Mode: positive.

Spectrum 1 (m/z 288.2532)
88.0750 39 C4H10NO+
97.0642 35 C6H9O+
106.0862 100 C4H12NO2+
111.0796 23 C7H11O+
113.0422 20
227.2006 37 C14H27O2+
Call: [M+H]+ of C16H33NO3: Lauryl diethanolamide, CCCCCCCCCCCC(=O)N(CCO)CCO, or an isomer much like it. Likely class: Fatty Acyls. Confidence 0.95. It comes off at 28.3 min. Collision energy 30.
Possible structures for C16H33NO3 [M+H]+ (probability): 15% Lauryl diethanolamide, CCCCCCCCCCCC(=O)N(CCO)CCO; 85% something else

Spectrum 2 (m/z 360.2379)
74.0966 45 C4H12N+
88.1118 100 C5H14N+
99.0440 45 C5H7O2+
115.0748 51 C6H11O2+
225.9059 42
Call: Ion formula C18H34NO6+; adduct and structure open. Confidence 0.93. It comes off at 28.4 min. Collision energy 30.

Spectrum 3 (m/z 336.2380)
74.0967 47
97.0646 72 C6H9O+
101.0594 100 C5H9O2+
101.1347 47
115.0753 80 C6H11O2+
123.0807 84 C8H11O+
169.0860 73 C9H13O3+
179.1435 44 C12H19O+
201.0262 49
296.2086 44
Call: Ion formula C16H34NO6+; adduct and structure open. Confidence 0.98. It comes off at 28.4 min. Collision energy 30.

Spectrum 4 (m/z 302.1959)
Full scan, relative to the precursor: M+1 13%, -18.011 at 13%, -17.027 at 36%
95.0853 20 C7H11+
97.0645 63 C6H9O+
99.0438 100 C5H7O2+
101.0593 37 C5H9O2+
109.0645 23 C7H9O+
111.0437 21 C6H7O2+
113.0593 39 C6H9O2+
115.0749 22 C6H11O2+
123.0801 40 C8H11O+
127.0749 32 C7H11O2+
157.0861 37 C8H13O3+
167.0703 25
167.1060 29 C10H15O2+
169.0853 31 C9H13O3+
Call: Ion formula C15H28NO5+; adduct and structure open. Confidence 1.00. It comes off at 28.4 min. Collision energy 30.

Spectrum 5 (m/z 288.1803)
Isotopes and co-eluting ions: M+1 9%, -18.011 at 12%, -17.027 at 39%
88.0758 66 C4H10NO+
97.0648 29 C6H9O+
106.0865 100 C4H12NO2+
168.1445 21
Call: Ion formula C14H26NO5+; adduct and structure open. Confidence 0.97. It comes off at 28.4 min. Collision energy 30.

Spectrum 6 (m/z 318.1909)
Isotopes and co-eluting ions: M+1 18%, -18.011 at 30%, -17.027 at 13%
74.0962 15
95.0853 22 C7H11+
97.0645 82 C6H9O+
99.0438 100 C5H7O2+
101.0595 49 C5H9O2+
109.0648 19 C7H9O+
109.1010 17 C8H13+
111.0804 17 C7H11O+
113.0595 47 C6H9O2+
115.0751 55 C6H11O2+
123.0802 35 C8H11O+
137.0961 19 C9H13O+
157.0857 41 C8H13O3+
169.0857 13 C9H13O3+
Call: Ion formula C15H28NO6+; adduct and structure open. Confidence 0.94. It comes off at 28.4 min. Collision energy 30.

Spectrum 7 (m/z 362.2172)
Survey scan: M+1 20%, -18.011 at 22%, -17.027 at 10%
57.0335 19 C3H5O+
74.0963 35
88.1117 30
95.0853 23 C7H11+
97.0645 80 C6H9O+
99.0438 100 C5H7O2+
101.0595 46 C5H9O2+
104.9919 37
111.0800 27 C7H11O+
113.0595 57 C6H9O2+
115.0750 33 C6H11O2+
123.0804 25 C8H11O+
131.0701 19 C6H11O3+
157.0859 22 C8H13O3+
Call: Ion formula C17H32NO7+; adduct and structure open. Confidence 0.98. It comes off at 28.4 min. Collision energy 30.

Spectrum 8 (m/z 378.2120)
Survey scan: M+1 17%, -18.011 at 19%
55.0540 40 C4H7+
57.0335 42 C3H5O+
73.0647 40 C4H9O+
74.0966 48
76.0258 41
95.0855 36 C7H11+
97.0644 79 C6H9O+
99.0442 100 C5H7O2+
101.0592 51 C5H9O2+
113.0590 46 C6H9O2+
233.8167 40
Call: Ion formula C17H32NO8+; adduct and structure open. Confidence 0.98. It comes off at 28.4 min. Collision energy 30.

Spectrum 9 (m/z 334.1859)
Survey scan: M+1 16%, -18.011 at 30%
55.0541 32 C4H7+
68.9094 22
95.0852 37 C7H11+
97.0646 100 C6H9O+
99.0437 24 C5H7O2+
101.0595 53 C5H9O2+
109.0644 36 C7H9O+
111.0799 23 C7H11O+
113.0597 62 C6H9O2+
115.0751 48 C6H11O2+
123.0797 28 C8H11O+
131.0704 49 C6H11O3+
137.0964 28 C9H13O+
169.0859 29 C9H13O3+
Call: Ion formula C15H28NO7+; adduct and structure open. Confidence 0.97. It comes off at 28.4 min. Collision energy 30.

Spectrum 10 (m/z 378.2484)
55.0544 50 C4H7+
57.0332 45 C3H5O+
74.0963 96
85.0651 43 C5H9O+
97.0648 100 C6H9O+
99.0440 68 C5H7O2+
101.0593 62 C5H9O2+
111.0805 54 C7H11O+
113.0600 52 C6H9O2+
115.0741 54
123.0801 58 C8H11O+
348.4226 38
Call: Ion formula C18H36NO7+; adduct and structure open. Confidence 0.90. It comes off at 28.5 min. Collision energy 30.

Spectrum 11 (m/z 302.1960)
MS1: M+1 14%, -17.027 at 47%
97.0645 55 C6H9O+
99.0437 100 C5H7O2+
101.0594 36 C5H9O2+
109.0643 21 C7H9O+
109.1007 19 C8H13+
113.0593 36 C6H9O2+
115.0751 27 C6H11O2+
123.0801 38 C8H11O+
127.0753 26 C7H11O2+
157.0857 38 C8H13O3+
165.0912 20 C10H13O2+
167.1063 19 C10H15O2+
169.0852 25 C9H13O3+
209.1171 23 C12H17O3+
Call: Ion formula C15H28NO5+; adduct and structure open. Confidence 1.00. It comes off at 28.5 min. Collision energy 30.

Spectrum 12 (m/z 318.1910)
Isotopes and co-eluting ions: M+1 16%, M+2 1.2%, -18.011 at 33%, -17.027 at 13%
59.0490 13 C3H7O+
69.0698 14 C5H9+
95.0854 20 C7H11+
97.0646 77 C6H9O+
99.0438 100 C5H7O2+
101.0595 54 C5H9O2+
109.0644 16 C7H9O+
109.1007 14 C8H13+
111.0800 15 C7H11O+
113.0595 43 C6H9O2+
115.0751 54 C6H11O2+
123.0804 35 C8H11O+
137.0959 20 C9H13O+
157.0856 39 C8H13O3+
Call: Ion formula C15H28NO6+; adduct and structure open. Confidence 0.94. It comes off at 28.5 min. Collision energy 30.

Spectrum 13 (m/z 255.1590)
109.1009 100 C8H13+
129.9455 87
137.0950 98 C9H13O+
167.1068 92 C10H15O2+
Call: Ion formula C14H23O4+; adduct and structure open. Confidence 0.94. It comes off at 28.5 min. Collision energy 30.
Possible structures for C14H22O4 [M+H]+ (probability): 10% oxolan-2-yloxymethyl (2Z)-cyclooct-2-ene-1-carboxylate, O=C(OCOC1CCCO1)C1C=CCCCCC1; 90% something else

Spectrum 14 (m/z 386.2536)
88.1121 100 C5H14N+
97.0650 51 C6H9O+
123.0809 50 C8H11O+
344.9098 34
Call: Ion formula C20H36NO6+; adduct and structure open. Confidence 0.97. It comes off at 28.5 min. Collision energy 30.

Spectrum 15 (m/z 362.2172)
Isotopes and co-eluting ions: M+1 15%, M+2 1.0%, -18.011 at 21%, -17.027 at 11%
57.0335 21 C3H5O+
69.0698 21 C5H9+
74.0963 44
88.1118 24
95.0851 17 C7H11+
97.0645 78 C6H9O+
99.0438 100 C5H7O2+
101.0594 47 C5H9O2+
104.9920 36
111.0802 30 C7H11O+
113.0593 54 C6H9O2+
115.0752 30 C6H11O2+
123.0803 35 C8H11O+
157.0855 22 C8H13O3+
Call: Ion formula C17H32NO7+; adduct and structure open. Confidence 0.98. It comes off at 28.5 min. Collision energy 30.

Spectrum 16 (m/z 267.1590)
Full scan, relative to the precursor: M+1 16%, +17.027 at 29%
73.0644 54 C4H9O+
87.9788 52
109.0644 62 C7H9O+
114.0644 48
123.0804 100 C8H11O+
169.0859 71 C9H13O3+
Call: Ion formula C15H23O4+; adduct and structure open. Confidence 0.94. It comes off at 28.5 min. Collision energy 30.

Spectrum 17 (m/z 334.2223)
57.0330 25 C3H5O+
97.0645 100 C6H9O+
99.0440 55 C5H7O2+
101.0595 58 C5H9O2+
111.0807 33 C7H11O+
113.0596 78 C6H9O2+
115.0754 54 C6H11O2+
123.0799 25 C8H11O+
131.0702 50 C6H11O3+
208.1521 27
Call: Ion formula C16H32NO6+; adduct and structure open. Confidence 0.95. It comes off at 28.6 min. Collision energy 30.

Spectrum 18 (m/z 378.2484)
55.0541 31 C4H7+
57.0332 57 C3H5O+
73.0648 38 C4H9O+
74.0963 33 C4H12N+
92.8810 31
97.0646 100 C6H9O+
99.0441 87 C5H7O2+
101.0594 59 C5H9O2+
111.0806 53 C7H11O+
113.0599 39 C6H9O2+
115.0751 48 C6H11O2+
123.0802 46 C8H11O+
142.0976 34
305.8420 33
Call: Ion formula C18H36NO7+; adduct and structure open. Confidence 0.96. It comes off at 28.6 min. Collision energy 30.

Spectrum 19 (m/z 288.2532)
88.0759 48 C4H10NO+
93.8925 19
106.0860 100 C4H12NO2+
121.1000 20 C9H13+
227.2005 22 C14H27O2+
Call: [M+H]+ of C16H33NO3: Lauryl diethanolamide, CCCCCCCCCCCC(=O)N(CCO)CCO, or an isomer much like it. Likely class: Fatty Acyls. Confidence 0.97. It comes off at 28.6 min. Collision energy 30.
Possible structures for C16H33NO3 [M+H]+ (probability): 16% Lauryl diethanolamide, CCCCCCCCCCCC(=O)N(CCO)CCO; 84% something else

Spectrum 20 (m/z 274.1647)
75.9676 39
111.0802 45 C7H11O+
113.0599 100 C6H9O2+
193.1222 99 C12H17O2+
209.0506 46
211.1342 91
221.1162 58 C13H17O3+
239.1287 73
257.1382 46 C13H21O5+
Call: Likely formula C13H20O5 ([M+NH4]+, ion C13H24NO5+). Confidence 0.96. It comes off at 28.6 min. Collision energy 30.

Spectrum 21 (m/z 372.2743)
51.9095 38
88.1121 100 C5H14N+
169.0859 47 C9H13O3+
268.8431 40
Call: Ion formula C20H38NO5+; adduct and structure open. Confidence 0.95. It comes off at 28.6 min. Collision energy 30.

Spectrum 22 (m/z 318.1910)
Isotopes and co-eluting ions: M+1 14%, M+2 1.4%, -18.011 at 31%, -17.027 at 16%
69.0698 13 C5H9+
74.0964 15
95.0854 21 C7H11+
97.0645 80 C6H9O+
99.0438 100 C5H7O2+
101.0595 51 C5H9O2+
109.0645 16 C7H9O+
109.1009 14 C8H13+
111.0802 17 C7H11O+
113.0594 44 C6H9O2+
115.0751 48 C6H11O2+
123.0802 36 C8H11O+
137.0958 20 C9H13O+
157.0856 43 C8H13O3+
Call: Ion formula C15H28NO6+; adduct and structure open. Confidence 0.94. It comes off at 28.6 min. Collision energy 30.

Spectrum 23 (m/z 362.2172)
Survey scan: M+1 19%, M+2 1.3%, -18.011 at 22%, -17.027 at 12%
69.0699 18 C5H9+
71.0488 19 C4H7O+
74.0962 38
88.1119 31
95.0853 18 C7H11+
97.0646 83 C6H9O+
99.0438 100 C5H7O2+
101.0594 50 C5H9O2+
104.9922 45
111.0802 26 C7H11O+
113.0594 55 C6H9O2+
115.0750 36 C6H11O2+
123.0801 31 C8H11O+
157.0857 21 C8H13O3+
Call: Ion formula C17H32NO7+; adduct and structure open. Confidence 0.98. It comes off at 28.6 min. Collision energy 30.

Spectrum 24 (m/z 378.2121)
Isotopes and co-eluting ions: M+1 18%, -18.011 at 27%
57.0334 57 C3H5O+
71.0491 36 C4H7O+
74.0962 28
97.0646 77 C6H9O+
99.0439 100 C5H7O2+
101.0597 53 C5H9O2+
113.0595 54 C6H9O2+
115.0747 44 C6H11O2+
123.0802 37 C8H11O+
167.0992 25
Call: Ion formula C17H32NO8+; adduct and structure open. Confidence 0.98. It comes off at 28.6 min. Collision energy 30.

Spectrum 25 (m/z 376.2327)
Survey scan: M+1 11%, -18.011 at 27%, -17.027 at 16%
88.1117 100 C5H14N+
97.0642 77 C6H9O+
99.0440 96 C5H7O2+
101.0603 47 C5H9O2+
113.0597 89 C6H9O2+
115.0750 57 C6H11O2+
Call: Ion formula probably C18H34NO7+. Confidence 0.67. It comes off at 28.7 min. Collision energy 30.

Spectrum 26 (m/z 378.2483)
57.0334 63 C3H5O+
97.0649 100 C6H9O+
99.0439 99 C5H7O2+
101.0595 27 C5H9O2+
113.0599 39 C6H9O2+
129.1101 27
142.0985 35
349.9836 29
Call: Ion formula C18H36NO7+; adduct and structure open. Confidence 0.90. It comes off at 28.7 min. Collision energy 30.

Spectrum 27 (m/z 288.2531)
88.0756 42 C4H10NO+
106.0858 100 C4H12NO2+
222.2467 23
227.2006 33 C14H27O2+
Call: [M+H]+ of C16H33NO3: Lauryl diethanolamide, CCCCCCCCCCCC(=O)N(CCO)CCO, or an isomer much like it. Likely class: Fatty Acyls. Confidence 0.98. It comes off at 28.7 min. Collision energy 30.
Possible structures for C16H33NO3 [M+H]+ (probability): 16% Lauryl diethanolamide, CCCCCCCCCCCC(=O)N(CCO)CCO; 84% something else

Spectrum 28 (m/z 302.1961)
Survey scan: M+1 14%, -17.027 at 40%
74.0962 25
97.0645 56 C6H9O+
99.0438 100 C5H7O2+
101.0594 37 C5H9O2+
109.0646 21 C7H9O+
111.0435 19 C6H7O2+
113.0596 39 C6H9O2+
115.0753 22 C6H11O2+
123.0802 38 C8H11O+
127.0749 28 C7H11O2+
137.0959 22 C9H13O+
157.0858 40 C8H13O3+
167.1063 21 C10H15O2+
169.0862 23 C9H13O3+
Call: Ion formula C15H28NO5+; adduct and structure open. Confidence 0.96. It comes off at 28.7 min. Collision energy 30.

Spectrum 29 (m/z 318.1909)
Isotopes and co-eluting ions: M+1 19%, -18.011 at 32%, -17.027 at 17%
74.0965 13
95.0852 22 C7H11+
97.0646 86 C6H9O+
99.0438 100 C5H7O2+
101.0594 48 C5H9O2+
109.0645 16 C7H9O+
109.1008 13 C8H13+
111.0803 18 C7H11O+
113.0594 38 C6H9O2+
115.0751 50 C6H11O2+
123.0802 35 C8H11O+
137.0960 19 C9H13O+
157.0856 42 C8H13O3+
169.0855 12 C9H13O3+
Call: Ion formula C15H28NO6+; adduct and structure open. Confidence 0.94. It comes off at 28.7 min. Collision energy 30.

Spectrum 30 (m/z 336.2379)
77.0325 58
97.0647 83 C6H9O+
101.0596 100 C5H9O2+
115.0753 74 C6H11O2+
260.9377 51
313.3856 54
Call: Ion formula C16H34NO6+; adduct and structure open. Confidence 0.99. It comes off at 28.7 min. Collision energy 30.

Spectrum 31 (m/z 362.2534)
74.0968 30 C4H12N+
91.0537 33 C7H7+
97.0646 88 C6H9O+
99.0439 100 C5H7O2+
101.0596 35 C5H9O2+
113.0599 58 C6H9O2+
115.0746 29 C6H11O2+
232.0437 29
Call: Ion formula C18H36NO6+; adduct and structure open. Confidence 0.92. It comes off at 28.7 min. Collision energy 30.

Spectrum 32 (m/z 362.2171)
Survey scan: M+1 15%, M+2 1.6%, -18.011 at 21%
57.0335 18 C3H5O+
69.0696 16 C5H9+
74.0963 34
88.1118 21
97.0645 73 C6H9O+
99.0439 100 C5H7O2+
101.0595 43 C5H9O2+
104.9920 36
111.0805 31 C7H11O+
113.0594 41 C6H9O2+
115.0751 39 C6H11O2+
123.0800 32 C8H11O+
131.0694 18 C6H11O3+
157.0853 24 C8H13O3+
Call: Ion formula C17H32NO7+; adduct and structure open. Confidence 0.97. It comes off at 28.7 min. Collision energy 30.

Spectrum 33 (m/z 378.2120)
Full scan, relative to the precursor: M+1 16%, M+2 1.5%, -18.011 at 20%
55.0543 53 C4H7+
57.0334 63 C3H5O+
71.0496 38 C4H7O+
97.0646 100 C6H9O+
99.0441 98 C5H7O2+
101.0597 51 C5H9O2+
111.0801 40 C7H11O+
260.7362 38
Call: Likely formula C17H28O8 ([M+NH4]+, ion C17H32NO8+). Confidence 0.88. It comes off at 28.7 min. Collision energy 30.
Possible structures for C17H28O8 [M+NH4]+ (probability): 20% C(OCC(COCC1CO1)(COCC1CO1)COCC1CO1)C1CO1; 5% CCC(=O)OCC(COC(=O)CC)(COC(=O)CC)COC(=O)CC; 75% something else

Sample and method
Organism or sample type: Caenorhabditis elegans
Instrument: Thermo Orbitrap ID-X Tribrid
Study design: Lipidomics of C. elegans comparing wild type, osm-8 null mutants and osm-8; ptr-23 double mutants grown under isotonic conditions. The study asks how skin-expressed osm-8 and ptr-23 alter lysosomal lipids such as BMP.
Run details: material: whole worms (day 1 adults); genotype: osm-8(dr170) ptr-23(dr180) double mutant; medium: NGM plates with OP50, 51 mM NaCl; method: positive mode lipidomics, C18; time: day 1 adult
Project: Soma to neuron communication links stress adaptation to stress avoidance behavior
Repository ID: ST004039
